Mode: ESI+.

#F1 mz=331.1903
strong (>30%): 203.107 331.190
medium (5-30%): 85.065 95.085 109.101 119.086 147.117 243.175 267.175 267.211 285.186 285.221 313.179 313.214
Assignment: Ion formula C20H27O4+; adduct and structure open. Confidence 0.99. Retention 4.9 min.
Annotated peaks: 331.190 = precursor; 313.179 = C20H25O3+ (H2O lost); 285.186 = C19H25O2+ (CH2O2 lost); 267.175 = C19H23O+ (CH2O2 + H2O lost); 243.175 = C17H23O+ (C3H4O3 lost); 203.107 = C13H15O2+ (C7H12O2 lost); 147.117 = C11H15+ (C9H12O4 lost); 119.086 = C9H11+; 109.101 = C8H13+; 95.085 = C7H11+; 85.065 = C5H9O+

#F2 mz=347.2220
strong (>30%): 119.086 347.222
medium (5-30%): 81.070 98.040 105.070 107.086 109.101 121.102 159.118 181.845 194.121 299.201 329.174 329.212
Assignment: Ion formula C21H31O4+; adduct and structure open. Confidence 0.98. Retention 4.9 min.
Annotated peaks: 347.222 = precursor; 329.212 = C21H29O3+ (H2O lost); 299.201 = C20H27O2+ (CH4O2 lost); 159.118 = C12H15+ (C9H16O4 lost); 121.102 = C9H13+; 119.086 = C9H11+; 109.101 = C8H13+; 107.086 = C8H11+; 105.070 = C8H9+; 81.070 = C6H9+
Chance of each structure: Tetrahydrocortisone, CC12CCC(O)CC1CCC1C2C(=O)CC2(C)C1CCC2(O)C(=O)CO as [M+H-H2O]+ (0.30); C=C1CCCC(C)(C(=O)OC)C1CCC(C)=CCCC1=CC(=O)OC1 as [M+H]+ (0.06); cespitulactone B, C=C1CCC2CCC3=C(C(OC)(CC(C)=CC(O)C1)OC3=O)C2(C)C as [M+H]+ (0.05); something else (0.59)

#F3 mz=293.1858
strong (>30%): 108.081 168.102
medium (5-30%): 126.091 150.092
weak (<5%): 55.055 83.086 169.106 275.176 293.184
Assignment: Ion formula C16H25N2O3+; adduct and structure open. Confidence 0.98. Retention 4.9 min.
Annotated peaks: 293.184 = precursor; 275.176 = C16H23N2O2+ (H2O lost); 168.102 = C9H14NO2+ (C7H11NO lost); 150.092 = C9H12NO+ (C7H13NO2 lost); 126.091 = C7H12NO+ (C9H13NO2 lost); 108.081 = C7H10N+ (C9H15NO3 lost); 83.086 = C6H11+

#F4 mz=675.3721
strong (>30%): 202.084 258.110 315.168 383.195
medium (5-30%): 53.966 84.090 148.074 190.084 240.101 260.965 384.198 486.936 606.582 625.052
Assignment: Unknown. Retention 4.9 min.

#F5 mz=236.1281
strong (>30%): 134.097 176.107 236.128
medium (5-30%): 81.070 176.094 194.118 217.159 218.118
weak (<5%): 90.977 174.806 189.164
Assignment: Ion formula C13H18NO3+; adduct and structure open. Confidence 1.00. Retention 4.9 min.
Annotated peaks: 236.128 = precursor; 218.118 = C13H16NO2+ (H2O lost); 194.118 = C11H16NO2+ (C2H2O lost); 176.107 = C11H14NO+ (C2H4O2 lost); 134.097 = C9H12N+ (C4H6O3 lost); 81.070 = C6H9+ (C7H9NO3 lost)

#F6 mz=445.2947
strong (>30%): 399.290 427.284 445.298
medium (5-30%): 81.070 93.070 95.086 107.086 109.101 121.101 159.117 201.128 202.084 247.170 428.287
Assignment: Ion formula C27H41O5+; adduct and structure open. Confidence 0.99. Retention 4.9 min.
Annotated peaks: 445.298 = precursor; 427.284 = C27H39O4+ (H2O lost); 399.290 = C26H39O3+ (CH2O2 lost); 247.170 = C16H23O2+ (C11H18O3 lost); 201.128 = C14H17O+; 159.117 = C12H15+; 121.101 = C9H13+; 109.101 = C8H13+; 107.086 = C8H11+; 95.086 = C7H11+; 93.070 = C7H9+; 81.070 = C6H9+

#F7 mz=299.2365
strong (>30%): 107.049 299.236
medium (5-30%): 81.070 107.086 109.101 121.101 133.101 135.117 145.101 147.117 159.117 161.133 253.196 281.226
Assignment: Ion formula C21H31O+; adduct and structure open. Confidence 1.00. Retention 4.9 min.
Annotated peaks: 299.236 = precursor; 281.226 = C21H29+ (H2O lost); 253.196 = C19H25+ (C2H6O lost); 161.133 = C12H17+ (C9H14O lost); 159.117 = C12H15+ (C9H16O lost); 147.117 = C11H15+ (C10H16O lost); 145.101 = C11H13+ (C10H18O lost); 135.117 = C10H15+ (C11H16O lost); 133.101 = C10H13+ (C11H18O lost); 121.101 = C9H13+ (C12H18O lost); 109.101 = C8H13+ (C13H18O lost); 107.086 = C8H11+ (C13H20O lost); 107.049 = C7H7O+ (C14H24 lost); 81.070 = C6H9+

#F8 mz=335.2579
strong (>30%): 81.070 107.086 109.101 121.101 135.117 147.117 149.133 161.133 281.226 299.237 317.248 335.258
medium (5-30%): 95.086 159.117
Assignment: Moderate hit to 11-Keto-pregnanediol, CC(O)C1CCC2C3CCC4CC(O)CCC4(C)C3C(=O)CC12C; C21H34O3 as [M+H]+. The formula is firmer than the structure. Retention 4.9 min.
Annotated peaks: 335.258 = precursor; 317.248 = C21H33O2+ (H2O lost); 299.237 = C21H31O+ (2 H2O lost); 281.226 = C21H29+ (3 H2O lost); 161.133 = C12H17+ (C9H18O3 lost); 159.117 = C12H15+ (C9H20O3 lost); 149.133 = C11H17+ (C10H18O3 lost); 147.117 = C11H15+ (C10H20O3 lost); 135.117 = C10H15+; 121.101 = C9H13+; 109.101 = C8H13+; 107.086 = C8H11+; 95.086 = C7H11+

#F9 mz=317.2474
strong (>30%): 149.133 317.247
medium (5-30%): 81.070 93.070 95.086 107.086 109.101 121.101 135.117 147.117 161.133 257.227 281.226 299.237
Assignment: Ion formula C21H33O2+; adduct and structure open. Confidence 1.00. Retention 4.9 min.
Annotated peaks: 317.247 = precursor; 299.237 = C21H31O+ (H2O lost); 281.226 = C21H29+ (2 H2O lost); 257.227 = C19H29+ (C2H4O2 lost); 161.133 = C12H17+ (C9H16O2 lost); 149.133 = C11H17+ (C10H16O2 lost); 147.117 = C11H15+ (C10H18O2 lost); 135.117 = C10H15+ (C11H18O2 lost); 121.101 = C9H13+ (C12H20O2 lost); 109.101 = C8H13+; 107.086 = C8H11+; 95.086 = C7H11+; 93.070 = C7H9+; 81.070 = C6H9+

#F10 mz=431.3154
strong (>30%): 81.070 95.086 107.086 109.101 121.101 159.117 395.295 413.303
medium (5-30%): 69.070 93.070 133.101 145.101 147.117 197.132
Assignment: Ion formula C27H43O4+; adduct and structure open. Likely class: Steroids and steroid derivatives. Confidence 1.00. Retention 5.0 min.
Annotated peaks: 413.303 = C27H41O3+ (H2O lost); 395.295 = C27H39O2+ (2 H2O lost); 197.132 = C15H17+; 159.117 = C12H15+; 147.117 = C11H15+; 145.101 = C11H13+; 133.101 = C10H13+; 121.101 = C9H13+; 109.101 = C8H13+; 107.086 = C8H11+; 95.086 = C7H11+; 93.070 = C7H9+; 81.070 = C6H9+; 69.070 = C5H9+

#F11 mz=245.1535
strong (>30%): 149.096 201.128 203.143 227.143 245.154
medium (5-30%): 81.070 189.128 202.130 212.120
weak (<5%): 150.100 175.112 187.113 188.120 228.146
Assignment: Ion formula C16H21O2+; adduct and structure open. Confidence 1.00. Retention 5.0 min.
Annotated peaks: 245.154 = precursor; 227.143 = C16H19O+ (H2O lost); 203.143 = C14H19O+ (C2H2O lost); 201.128 = C14H17O+ (C2H4O lost); 189.128 = C13H17O+ (C3H4O lost); 149.096 = C10H13O+ (C6H8O lost); 81.070 = C6H9+ (C10H12O2 lost)

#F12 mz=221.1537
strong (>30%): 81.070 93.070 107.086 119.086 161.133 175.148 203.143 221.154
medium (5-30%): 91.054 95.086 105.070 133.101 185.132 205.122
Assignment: Ion formula C14H21O2+; adduct and structure open. Confidence 1.00. Retention 5.0 min.
Annotated peaks: 221.154 = precursor; 205.122 = C13H17O2+ (CH4 lost); 203.143 = C14H19O+ (H2O lost); 185.132 = C14H17+ (2 H2O lost); 175.148 = C13H19+ (CH2O2 lost); 161.133 = C12H17+ (C2H4O2 lost); 133.101 = C10H13+ (C4H8O2 lost); 119.086 = C9H11+ (C5H10O2 lost); 107.086 = C8H11+ (C6H10O2 lost); 105.070 = C8H9+ (C6H12O2 lost); 95.086 = C7H11+ (C7H10O2 lost); 93.070 = C7H9+ (C7H12O2 lost); 91.054 = C7H7+ (C7H14O2 lost); 81.070 = C6H9+ (C8H12O2 lost)

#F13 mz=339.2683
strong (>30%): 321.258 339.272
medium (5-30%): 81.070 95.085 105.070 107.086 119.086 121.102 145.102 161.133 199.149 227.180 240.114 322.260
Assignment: No confident match or formula. Retention 5.0 min.

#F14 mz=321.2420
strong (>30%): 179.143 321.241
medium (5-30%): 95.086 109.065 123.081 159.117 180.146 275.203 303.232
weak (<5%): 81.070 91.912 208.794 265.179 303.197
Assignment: Ion formula C20H33O3+; adduct and structure open. Confidence 1.00. Retention 5.0 min.
Annotated peaks: 321.241 = precursor; 303.232 = C20H31O2+ (H2O lost); 265.179 = C16H25O3+ (C4H8 lost); 179.143 = C12H19O+ (C8H14O2 lost); 159.117 = C12H15+ (C8H18O3 lost); 123.081 = C8H11O+ (C12H22O2 lost); 109.065 = C7H9O+; 95.086 = C7H11+; 81.070 = C6H9+

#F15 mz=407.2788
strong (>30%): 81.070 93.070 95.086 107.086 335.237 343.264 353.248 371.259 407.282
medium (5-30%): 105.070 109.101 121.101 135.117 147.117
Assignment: Ion C24H39O5+, likely [M+H]+ of C24H38O5; structure open. Confidence 0.94. Retention 5.0 min.
Annotated peaks: 407.282 = precursor; 371.259 = C24H35O3+ (2 H2O lost); 353.248 = C24H33O2+ (3 H2O lost); 343.264 = C23H35O2+ (CH2O2 + H2O lost); 335.237 = C24H31O+ (H8O4 lost); 147.117 = C11H15+; 135.117 = C10H15+; 121.101 = C9H13+; 109.101 = C8H13+; 107.086 = C8H11+; 105.070 = C8H9+; 95.086 = C7H11+; 93.070 = C7H9+; 81.070 = C6H9+
Chance of each structure for C24H38O5 [M+H]+: CC(CCC(=O)O)C1CCC2C3C(=O)C(O)C4CC(O)CCC4(C)C3CCC12C (0.14); 3alpha,12beta-Dihydroxy-11-oxo-5beta-cholan-24-oic Acid, CC(CCC(=O)O)C1CCC2C3CCC4CC(O)CCC4(C)C3C(=O)C(O)C12C (0.06); 7-Ketodeoxycholic acid, CC(CCC(=O)O)C1CCC2C3C(=O)CC4CC(O)CCC4(C)C3CC(O)C12C (0.04); CC(CCC(=O)O)C1CCC2C3CCC4CC(O)CCC4(C)C3CC(=O)OC12C (0.04); something else (0.72)

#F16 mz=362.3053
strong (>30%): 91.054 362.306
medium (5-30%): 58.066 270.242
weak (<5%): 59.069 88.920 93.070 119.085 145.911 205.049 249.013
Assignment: Ion formula C23H40NO2+; adduct and structure open. Confidence 1.00. Retention 5.0 min.
Annotated peaks: 362.306 = precursor; 270.242 = C16H32NO2+ (C7H8 lost); 119.085 = C9H11+; 91.054 = C7H7+; 58.066 = C3H8N+

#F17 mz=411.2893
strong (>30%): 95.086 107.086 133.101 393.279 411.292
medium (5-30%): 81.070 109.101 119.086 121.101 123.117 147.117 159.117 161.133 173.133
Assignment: Ion formula C27H39O3+; adduct and structure open. Confidence 0.99. Retention 5.0 min.
Annotated peaks: 411.292 = precursor; 393.279 = C27H37O2+ (H2O lost); 173.133 = C13H17+; 161.133 = C12H17+; 159.117 = C12H15+; 147.117 = C11H15+; 133.101 = C10H13+; 123.117 = C9H15+; 121.101 = C9H13+; 119.086 = C9H11+; 109.101 = C8H13+; 107.086 = C8H11+; 95.086 = C7H11+; 81.070 = C6H9+

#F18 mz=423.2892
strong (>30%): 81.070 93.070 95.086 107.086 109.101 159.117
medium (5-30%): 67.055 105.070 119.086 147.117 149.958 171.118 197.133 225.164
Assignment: Tentative composition C28H39O3+. Confidence 0.88. Retention 5.0 min.
Annotated peaks: 225.164 = C17H21+ (C11H18O3 lost); 197.133 = C15H17+; 171.118 = C13H15+; 159.117 = C12H15+; 147.117 = C11H15+; 119.086 = C9H11+; 109.101 = C8H13+; 107.086 = C8H11+; 105.070 = C8H9+; 95.086 = C7H11+; 93.070 = C7H9+; 81.070 = C6H9+; 67.055 = C5H7+

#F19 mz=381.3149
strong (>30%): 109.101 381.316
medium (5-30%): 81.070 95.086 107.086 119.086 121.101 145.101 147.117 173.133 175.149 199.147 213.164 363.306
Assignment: Ion formula C27H41O+; adduct and structure open. Confidence 1.00. Retention 5.0 min.
Annotated peaks: 381.316 = precursor; 363.306 = C27H39+ (H2O lost); 213.164 = C16H21+ (C11H20O lost); 199.147 = C15H19+ (C12H22O lost); 175.149 = C13H19+; 173.133 = C13H17+; 147.117 = C11H15+; 145.101 = C11H13+; 121.101 = C9H13+; 119.086 = C9H11+; 109.101 = C8H13+; 107.086 = C8H11+; 95.086 = C7H11+; 81.070 = C6H9+

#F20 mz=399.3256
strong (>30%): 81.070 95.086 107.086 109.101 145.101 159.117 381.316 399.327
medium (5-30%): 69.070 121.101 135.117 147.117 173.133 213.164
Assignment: Ion formula C27H43O2+; adduct and structure open. Confidence 1.00. Retention 5.0 min.
Annotated peaks: 399.327 = precursor; 381.316 = C27H41O+ (H2O lost); 213.164 = C16H21+ (C11H22O2 lost); 173.133 = C13H17+; 159.117 = C12H15+; 147.117 = C11H15+; 145.101 = C11H13+; 135.117 = C10H15+; 121.101 = C9H13+; 109.101 = C8H13+; 107.086 = C8H11+; 95.086 = C7H11+; 81.070 = C6H9+; 69.070 = C5H9+

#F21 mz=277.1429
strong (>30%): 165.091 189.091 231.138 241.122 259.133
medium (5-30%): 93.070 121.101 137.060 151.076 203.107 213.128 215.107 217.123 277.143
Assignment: Ion formula C16H21O4+; adduct and structure open. Confidence 1.00. Retention 5.0 min.
Annotated peaks: 277.143 = precursor; 259.133 = C16H19O3+ (H2O lost); 241.122 = C16H17O2+ (2 H2O lost); 231.138 = C15H19O2+ (CH2O2 lost); 217.123 = C14H17O2+ (C2H4O2 lost); 215.107 = C14H15O2+ (C2H6O2 lost); 213.128 = C15H17O+ (CH2O2 + H2O lost); 203.107 = C13H15O2+ (C3H6O2 lost); 189.091 = C12H13O2+ (C4H8O2 lost); 165.091 = C10H13O2+ (C6H8O2 lost); 151.076 = C9H11O2+ (C7H10O2 lost); 137.060 = C8H9O2+ (C8H12O2 lost); 121.101 = C9H13+ (C7H8O4 lost); 93.070 = C7H9+ (C9H12O4 lost)

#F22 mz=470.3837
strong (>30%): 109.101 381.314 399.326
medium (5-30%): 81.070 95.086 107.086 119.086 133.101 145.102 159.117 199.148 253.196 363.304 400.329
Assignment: Ion C27H52NO5+, likely [M+NH4]+ of C27H48O5; structure open. Confidence 0.97. Retention 5.1 min.
Annotated peaks: 399.326 = C27H43O2+ (H9NO3 lost); 381.314 = C27H41O+ (H11NO4 lost); 253.196 = C19H25+; 199.148 = C15H19+; 159.117 = C12H15+; 145.102 = C11H13+; 133.101 = C10H13+; 119.086 = C9H11+; 109.101 = C8H13+; 107.086 = C8H11+; 95.086 = C7H11+; 81.070 = C6H9+
Chance of each structure for C27H48O5 [M+NH4]+: 5beta-Bufol, CC(CCCC(C)(O)CO)C1CCC2C3C(O)CC4CC(O)CCC4(C)C3CC(O)C12C (0.09); 5alpha-cholestan-3beta,6alpha,8beta,15alpha,24S-triol, CC(C)C(O)CCC(C)C1CC(O)C2C1(C)CCC1C3(C)CCC(O)CC3C(O)CC12O (0.06); something else (0.85)

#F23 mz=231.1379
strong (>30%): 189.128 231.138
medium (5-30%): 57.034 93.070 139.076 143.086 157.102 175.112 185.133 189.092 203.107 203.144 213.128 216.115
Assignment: Ion formula C15H19O2+; adduct and structure open. Confidence 1.00. Retention 5.1 min.
Annotated peaks: 231.138 = precursor; 216.115 = C14H16O2+•; 213.128 = C15H17O+ (H2O lost); 203.144 = C14H19O+ (CO lost); 203.107 = C13H15O2+ (C2H4 lost); 189.128 = C13H17O+ (C2H2O lost); 189.092 = C12H13O2+ (C3H6 lost); 185.133 = C14H17+ (CH2O2 lost); 175.112 = C12H15O+ (C3H4O lost); 157.102 = C12H13+ (C3H6O2 lost); 143.086 = C11H11+ (C4H8O2 lost); 139.076 = C8H11O2+ (C7H8 lost); 93.070 = C7H9+ (C8H10O2 lost); 57.034 = C3H5O+ (C12H14O lost)

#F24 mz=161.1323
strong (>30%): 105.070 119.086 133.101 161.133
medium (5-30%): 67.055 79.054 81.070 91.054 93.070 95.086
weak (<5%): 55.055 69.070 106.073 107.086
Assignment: Ion formula C12H17+; adduct and structure open. Confidence 0.99. Retention 5.1 min.
Annotated peaks: 161.133 = precursor; 133.101 = C10H13+ (C2H4 lost); 119.086 = C9H11+ (C3H6 lost); 107.086 = C8H11+ (C4H6 lost); 105.070 = C8H9+ (C4H8 lost); 95.086 = C7H11+ (C5H6 lost); 93.070 = C7H9+ (C5H8 lost); 91.054 = C7H7+ (C5H10 lost); 81.070 = C6H9+ (C6H8 lost); 79.054 = C6H7+ (C6H10 lost); 69.070 = C5H9+ (C7H8 lost); 67.055 = C5H7+ (C7H10 lost); 55.055 = C4H7+ (C8H10 lost)

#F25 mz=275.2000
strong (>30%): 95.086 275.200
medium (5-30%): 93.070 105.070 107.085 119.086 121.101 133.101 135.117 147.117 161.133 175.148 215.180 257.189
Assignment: Ion formula C18H27O2+; adduct and structure open. Confidence 1.00. Retention 5.1 min.
Annotated peaks: 275.200 = precursor; 257.189 = C18H25O+ (H2O lost); 215.180 = C16H23+ (C2H4O2 lost); 175.148 = C13H19+ (C5H8O2 lost); 161.133 = C12H17+ (C6H10O2 lost); 147.117 = C11H15+ (C7H12O2 lost); 135.117 = C10H15+ (C8H12O2 lost); 133.101 = C10H13+ (C8H14O2 lost); 121.101 = C9H13+ (C9H14O2 lost); 119.086 = C9H11+ (C9H16O2 lost); 107.085 = C8H11+ (C10H16O2 lost); 105.070 = C8H9+ (C10H18O2 lost); 95.086 = C7H11+ (C11H16O2 lost); 93.070 = C7H9+ (C11H18O2 lost)

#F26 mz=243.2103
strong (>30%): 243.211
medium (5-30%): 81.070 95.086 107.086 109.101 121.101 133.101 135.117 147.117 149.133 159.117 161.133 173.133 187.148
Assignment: Ion formula C18H27+; adduct and structure open. Confidence 1.00. Retention 5.1 min.
Annotated peaks: 243.211 = precursor; 187.148 = C14H19+ (C4H8 lost); 173.133 = C13H17+ (C5H10 lost); 161.133 = C12H17+ (C6H10 lost); 159.117 = C12H15+ (C6H12 lost); 149.133 = C11H17+ (C7H10 lost); 147.117 = C11H15+ (C7H12 lost); 135.117 = C10H15+ (C8H12 lost); 133.101 = C10H13+ (C8H14 lost); 121.101 = C9H13+ (C9H14 lost); 109.101 = C8H13+ (C10H14 lost); 107.086 = C8H11+ (C10H16 lost); 95.086 = C7H11+ (C11H16 lost); 81.070 = C6H9+ (C12H18 lost)

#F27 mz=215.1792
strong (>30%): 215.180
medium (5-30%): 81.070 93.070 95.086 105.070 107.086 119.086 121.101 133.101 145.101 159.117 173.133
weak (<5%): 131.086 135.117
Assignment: Ion formula C16H23+; adduct and structure open. Possibly formed in the source. Confidence 1.00. Retention 5.1 min.
Annotated peaks: 215.180 = precursor; 173.133 = C13H17+ (C3H6 lost); 159.117 = C12H15+ (C4H8 lost); 145.101 = C11H13+ (C5H10 lost); 135.117 = C10H15+ (C6H8 lost); 133.101 = C10H13+ (C6H10 lost); 131.086 = C10H11+ (C6H12 lost); 121.101 = C9H13+ (C7H10 lost); 119.086 = C9H11+ (C7H12 lost); 107.086 = C8H11+ (C8H12 lost); 105.070 = C8H9+ (C8H14 lost); 95.086 = C7H11+ (C9H12 lost); 93.070 = C7H9+ (C9H14 lost); 81.070 = C6H9+ (C10H14 lost)

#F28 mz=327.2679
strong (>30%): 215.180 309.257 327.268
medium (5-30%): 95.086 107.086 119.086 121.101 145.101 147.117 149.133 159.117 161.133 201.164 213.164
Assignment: Ion formula C23H35O+; adduct and structure open. Confidence 1.00. Retention 5.1 min.
Annotated peaks: 327.268 = precursor; 309.257 = C23H33+ (H2O lost); 215.180 = C16H23+ (C7H12O lost); 213.164 = C16H21+ (C7H14O lost); 201.164 = C15H21+ (C8H14O lost); 161.133 = C12H17+ (C11H18O lost); 159.117 = C12H15+ (C11H20O lost); 149.133 = C11H17+ (C12H18O lost); 147.117 = C11H15+ (C12H20O lost); 145.101 = C11H13+ (C12H22O lost); 121.101 = C9H13+; 119.086 = C9H11+; 107.086 = C8H11+; 95.086 = C7H11+

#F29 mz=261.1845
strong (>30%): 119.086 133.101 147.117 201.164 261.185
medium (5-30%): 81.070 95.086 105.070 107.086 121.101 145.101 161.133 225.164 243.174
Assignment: Ion formula C17H25O2+; adduct and structure open. Confidence 1.00. Retention 5.1 min.
Annotated peaks: 261.185 = precursor; 243.174 = C17H23O+ (H2O lost); 225.164 = C17H21+ (2 H2O lost); 201.164 = C15H21+ (C2H4O2 lost); 161.133 = C12H17+ (C5H8O2 lost); 147.117 = C11H15+ (C6H10O2 lost); 145.101 = C11H13+ (C6H12O2 lost); 133.101 = C10H13+ (C7H12O2 lost); 121.101 = C9H13+ (C8H12O2 lost); 119.086 = C9H11+ (C8H14O2 lost); 107.086 = C8H11+ (C9H14O2 lost); 105.070 = C8H9+ (C9H16O2 lost); 95.086 = C7H11+ (C10H14O2 lost); 81.070 = C6H9+ (C11H16O2 lost)

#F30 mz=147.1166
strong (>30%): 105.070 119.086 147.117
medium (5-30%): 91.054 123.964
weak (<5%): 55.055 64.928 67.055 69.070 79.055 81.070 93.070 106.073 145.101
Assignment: Ion formula C11H15+; adduct and structure open. Confidence 1.00. Retention 5.1 min.
Annotated peaks: 147.117 = precursor; 119.086 = C9H11+ (C2H4 lost); 105.070 = C8H9+ (C3H6 lost); 93.070 = C7H9+ (C4H6 lost); 91.054 = C7H7+ (C4H8 lost); 81.070 = C6H9+ (C5H6 lost); 79.055 = C6H7+ (C5H8 lost); 69.070 = C5H9+ (C6H6 lost); 67.055 = C5H7+ (C6H8 lost); 55.055 = C4H7+ (C7H8 lost)

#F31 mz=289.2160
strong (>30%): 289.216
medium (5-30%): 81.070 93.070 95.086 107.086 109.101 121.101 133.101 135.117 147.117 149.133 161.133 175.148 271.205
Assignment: Ion formula C19H29O2+; adduct and structure open. Confidence 1.00. Retention 5.1 min.
Annotated peaks: 289.216 = precursor; 271.205 = C19H27O+ (H2O lost); 175.148 = C13H19+ (C6H10O2 lost); 161.133 = C12H17+ (C7H12O2 lost); 149.133 = C11H17+ (C8H12O2 lost); 147.117 = C11H15+ (C8H14O2 lost); 135.117 = C10H15+ (C9H14O2 lost); 133.101 = C10H13+ (C9H16O2 lost); 121.101 = C9H13+ (C10H16O2 lost); 109.101 = C8H13+ (C11H16O2 lost); 107.086 = C8H11+ (C11H18O2 lost); 95.086 = C7H11+ (C12H18O2 lost); 93.070 = C7H9+ (C12H20O2 lost); 81.070 = C6H9+

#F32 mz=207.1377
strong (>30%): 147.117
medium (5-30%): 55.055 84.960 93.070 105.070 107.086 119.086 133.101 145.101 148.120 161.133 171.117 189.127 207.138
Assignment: Ion formula C13H19O2+; adduct and structure open. Confidence 1.00. Retention 5.1 min.
Annotated peaks: 207.138 = precursor; 189.127 = C13H17O+ (H2O lost); 171.117 = C13H15+ (2 H2O lost); 161.133 = C12H17+ (CH2O2 lost); 147.117 = C11H15+ (C2H4O2 lost); 145.101 = C11H13+ (C2H6O2 lost); 133.101 = C10H13+ (C3H6O2 lost); 119.086 = C9H11+ (C4H8O2 lost); 107.086 = C8H11+ (C5H8O2 lost); 105.070 = C8H9+ (C5H10O2 lost); 93.070 = C7H9+ (C6H10O2 lost); 55.055 = C4H7+ (C9H12O2 lost)

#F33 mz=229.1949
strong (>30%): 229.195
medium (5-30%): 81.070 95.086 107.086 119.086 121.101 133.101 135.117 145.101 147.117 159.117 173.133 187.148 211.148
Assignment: Ion formula C17H25+; adduct and structure open. Confidence 0.99. Retention 5.1 min.
Annotated peaks: 229.195 = precursor; 187.148 = C14H19+ (C3H6 lost); 173.133 = C13H17+ (C4H8 lost); 159.117 = C12H15+ (C5H10 lost); 147.117 = C11H15+ (C6H10 lost); 145.101 = C11H13+ (C6H12 lost); 135.117 = C10H15+ (C7H10 lost); 133.101 = C10H13+ (C7H12 lost); 121.101 = C9H13+ (C8H12 lost); 119.086 = C9H11+ (C8H14 lost); 107.086 = C8H11+ (C9H14 lost); 95.086 = C7H11+ (C10H14 lost); 81.070 = C6H9+ (C11H16 lost)

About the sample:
Sample origin: Rattus norvegicus
Acquired on: Q Exactive
Preparation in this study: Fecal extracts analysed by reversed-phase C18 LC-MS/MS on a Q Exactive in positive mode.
Run details: setting: normal light-dark cycle; material: feces; treatment: control diet
Study: ONR Primary - Rat - fecal
Tags: ONR, Stool, metabolomics, sleep, GNPS
Accession: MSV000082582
